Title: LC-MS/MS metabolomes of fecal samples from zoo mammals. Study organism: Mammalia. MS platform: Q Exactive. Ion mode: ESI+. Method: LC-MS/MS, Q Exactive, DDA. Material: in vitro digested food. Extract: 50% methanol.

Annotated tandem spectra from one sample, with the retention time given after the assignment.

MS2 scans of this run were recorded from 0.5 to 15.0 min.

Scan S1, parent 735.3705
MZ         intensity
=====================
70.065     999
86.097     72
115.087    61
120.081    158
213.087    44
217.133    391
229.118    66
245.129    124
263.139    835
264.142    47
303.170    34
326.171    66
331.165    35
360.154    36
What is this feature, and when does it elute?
Composition C38H51N6O9+; not identified further. RT = 250 s.
Peak formulas, by exact mass: 70.065 C4H8N+; 86.097 C5H12N+; 115.087 C5H11N2O+; 120.081 C8H10N+; 213.087 C9H13N2O4+; 217.133 C13H17N2O+; 229.118 C10H17N2O4+; 245.129 C14H17N2O2+; 263.139 C14H19N2O3+; 326.171 C15H24N3O5+

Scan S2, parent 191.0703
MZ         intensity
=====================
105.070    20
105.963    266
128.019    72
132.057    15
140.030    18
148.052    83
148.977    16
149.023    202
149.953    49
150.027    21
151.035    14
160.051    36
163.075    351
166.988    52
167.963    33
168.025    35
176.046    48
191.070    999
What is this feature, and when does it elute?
Composition C11H11O3+; not identified further. RT = 252 s.
Peak formulas, by exact mass: 105.070 C8H9+; 148.052 C9H8O2+•; 149.023 C8H5O3+; 160.051 C10H8O2+•; 163.075 C10H11O2+; 176.046 C10H8O3+•; 191.070 C11H11O3+ precursor

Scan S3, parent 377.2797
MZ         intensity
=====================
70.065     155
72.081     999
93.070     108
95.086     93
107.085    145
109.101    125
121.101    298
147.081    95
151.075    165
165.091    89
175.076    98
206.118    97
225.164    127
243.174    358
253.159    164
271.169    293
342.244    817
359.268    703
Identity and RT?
Ion C22H37N2O3+, likely [M+H]+ of C22H36N2O3; structure open. RT = 276 s.
Peak formulas, by exact mass: 70.065 C4H8N+; 72.081 C4H10N+; 93.070 C7H9+; 95.086 C7H11+; 107.085 C8H11+; 109.101 C8H13+; 121.101 C9H13+; 147.081 C10H11O+; 151.075 C9H11O2+; 165.091 C10H13O2+; 175.076 C11H11O2+; 206.118 C12H16NO2+; 243.174 C17H23O+; 342.244 C22H32NO2+; 359.268 C22H35N2O2+

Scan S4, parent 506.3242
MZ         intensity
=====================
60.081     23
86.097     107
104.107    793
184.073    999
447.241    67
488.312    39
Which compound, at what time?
Lipid: LPC 17:2 (C25H48NO7P, [M+H]+). RT = 382 s.
Peak formulas, by exact mass: 86.097 C5H12N+; 104.107 C5H14NO+; 184.073 C5H15NO4P+

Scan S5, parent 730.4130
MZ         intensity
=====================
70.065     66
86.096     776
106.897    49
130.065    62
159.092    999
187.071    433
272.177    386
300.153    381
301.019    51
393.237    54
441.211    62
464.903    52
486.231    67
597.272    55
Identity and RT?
Ion C36H56N7O9+, likely [M+H]+ of C36H55N7O9; structure open. RT = 257 s.
Peak formulas, by exact mass: 70.065 C4H8N+; 86.096 C5H12N+; 130.065 C9H8N+; 159.092 C10H11N2+; 187.071 C7H11N2O4+; 272.177 C18H24O2+•; 441.211 C22H33O9+; 486.231 C19H32N7O8+

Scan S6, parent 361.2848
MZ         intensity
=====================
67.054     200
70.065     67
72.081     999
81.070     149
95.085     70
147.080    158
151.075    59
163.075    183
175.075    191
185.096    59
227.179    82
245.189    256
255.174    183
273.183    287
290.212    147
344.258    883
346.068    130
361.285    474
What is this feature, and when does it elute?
Composition C22H37N2O2+; not identified further. RT = 292 s.
Peak formulas, by exact mass: 67.054 C5H7+; 70.065 C4H8N+; 72.081 C4H10N+; 81.070 C6H9+; 95.085 C7H11+; 147.080 C10H11O+; 151.075 C9H11O2+; 163.075 C10H11O2+; 175.075 C11H11O2+; 185.096 C13H13O+; 227.179 C17H23+; 245.189 C17H25O+; 290.212 C18H28NO2+; 344.258 C22H34NO2+; 361.285 C22H37N2O2+ precursor

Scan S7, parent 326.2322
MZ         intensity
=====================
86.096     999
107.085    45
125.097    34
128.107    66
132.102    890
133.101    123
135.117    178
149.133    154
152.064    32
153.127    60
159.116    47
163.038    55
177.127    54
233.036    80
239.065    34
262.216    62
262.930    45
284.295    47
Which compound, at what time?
Composition C18H32NO4+; not identified further. Likely class: Carboxylic acids and derivatives. RT = 277 s.
Candidates for C18H31NO4 [M+H]+, with the chance of each: N-<9,10-dihydrojasmonoyl>-(S)-isoleucine, CCCCCC1C(=O)CCC1CC(=O)NC(C(=O)O)C(C)CC, p=0.21; none of these, p=0.79
Peak formulas, by exact mass: 86.096 C5H12N+; 107.085 C8H11+; 128.107 C7H14NO+; 132.102 C6H14NO2+; 133.101 C10H13+; 135.117 C10H15+; 149.133 C11H17+; 153.127 C10H17O+; 159.116 C12H15+; 163.038 C9H7O3+; 177.127 C12H17O+; 262.216 C17H28NO+

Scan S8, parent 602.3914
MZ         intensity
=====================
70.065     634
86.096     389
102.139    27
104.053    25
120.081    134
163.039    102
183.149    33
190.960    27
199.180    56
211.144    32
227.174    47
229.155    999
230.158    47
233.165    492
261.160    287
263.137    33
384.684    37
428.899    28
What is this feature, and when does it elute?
Ion C32H52N5O6+, likely [M+H]+ of C32H51N5O6; structure open. Likely class: Polypeptides. RT = 257 s.
Peak formulas, by exact mass: 70.065 C4H8N+; 86.096 C5H12N+; 120.081 C8H10N+; 163.039 C9H7O3+; 199.180 C11H23N2O+; 229.155 C11H21N2O3+; 233.165 C14H21N2O+; 261.160 C15H21N2O2+

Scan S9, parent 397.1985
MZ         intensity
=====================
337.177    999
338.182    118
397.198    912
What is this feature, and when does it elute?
Composition C22H30NaO5+; not identified further. RT = 393 s.
Peak formulas, by exact mass: 337.177 C20H26NaO3+; 397.198 C22H30NaO5+ precursor

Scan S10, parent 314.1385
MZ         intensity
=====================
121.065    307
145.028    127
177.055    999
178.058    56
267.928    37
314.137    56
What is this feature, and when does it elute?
Composition C18H20NO4+; not identified further. Likely class: Phenols. RT = 252 s.
Peak formulas, by exact mass: 121.065 C8H9O+; 145.028 C9H5O2+; 177.055 C10H9O3+; 314.137 C18H20NO4+ precursor

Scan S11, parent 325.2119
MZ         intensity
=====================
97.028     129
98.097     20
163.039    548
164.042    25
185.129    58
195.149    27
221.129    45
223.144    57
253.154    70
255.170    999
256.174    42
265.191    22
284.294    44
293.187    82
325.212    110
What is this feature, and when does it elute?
Composition C17H29N2O4+; not identified further. Another ion of the same compound would help confirm this. RT = 286 s.
Peak formulas, by exact mass: 97.028 C5H5O2+; 163.039 C9H7O3+; 185.129 C9H17N2O2+; 221.129 C12H17N2O2+; 223.144 C12H19N2O2+; 253.154 C13H21N2O3+; 255.170 C13H23N2O3+; 325.212 C17H29N2O4+ precursor

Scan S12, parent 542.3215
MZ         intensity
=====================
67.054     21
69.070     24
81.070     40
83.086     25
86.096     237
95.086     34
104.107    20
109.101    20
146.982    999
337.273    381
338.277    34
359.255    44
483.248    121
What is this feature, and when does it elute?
Ion C26H50NNaO7P+, likely [M+Na]+ of C26H50NO7P; structure open. Likely class: Glycerophospholipids. RT = 393 s.
Peak formulas, by exact mass: 81.070 C6H9+; 86.096 C5H12N+; 146.982 C2H5NaO4P+; 337.273 C21H37O3+; 359.255 C21H36NaO3+; 483.248 C23H41NaO7P+

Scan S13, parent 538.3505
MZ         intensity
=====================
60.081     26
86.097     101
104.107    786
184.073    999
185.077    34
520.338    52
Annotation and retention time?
[M+H]+ of LPC 18:1;O, C26H52NO8P. RT = 334 s.
Peak formulas, by exact mass: 86.097 C5H12N+; 104.107 C5H14NO+; 184.073 C5H15NO4P+

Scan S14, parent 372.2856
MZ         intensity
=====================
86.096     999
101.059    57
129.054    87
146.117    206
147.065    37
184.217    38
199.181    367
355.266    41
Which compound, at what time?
Ion C19H38N3O4+, likely [M+H]+ of C19H37N3O4; structure open. RT = 251 s.
Peak formulas, by exact mass: 86.096 C5H12N+; 101.059 C5H9O2+; 129.054 C6H9O3+; 146.117 C7H16NO2+; 199.181 C11H23N2O+

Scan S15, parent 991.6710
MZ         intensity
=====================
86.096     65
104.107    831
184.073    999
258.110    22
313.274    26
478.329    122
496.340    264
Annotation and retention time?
Composition C48H101N2O14P2+; not identified further. Likely class: Glycerophospholipids. RT = 419 s.
Peak formulas, by exact mass: 86.096 C5H12N+; 104.107 C5H14NO+; 184.073 C5H15NO4P+; 478.329 C24H49NO6P+; 496.340 C24H51NO7P+

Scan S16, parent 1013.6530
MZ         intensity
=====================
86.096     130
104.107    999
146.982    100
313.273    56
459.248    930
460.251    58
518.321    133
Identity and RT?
Composition C48H100N2NaO14P2+; not identified further. Likely class: Glycerophospholipids. RT = 418 s.
Peak formulas, by exact mass: 86.096 C5H12N+; 104.107 C5H14NO+; 146.982 C2H5NaO4P+; 518.321 C24H50NNaO7P+
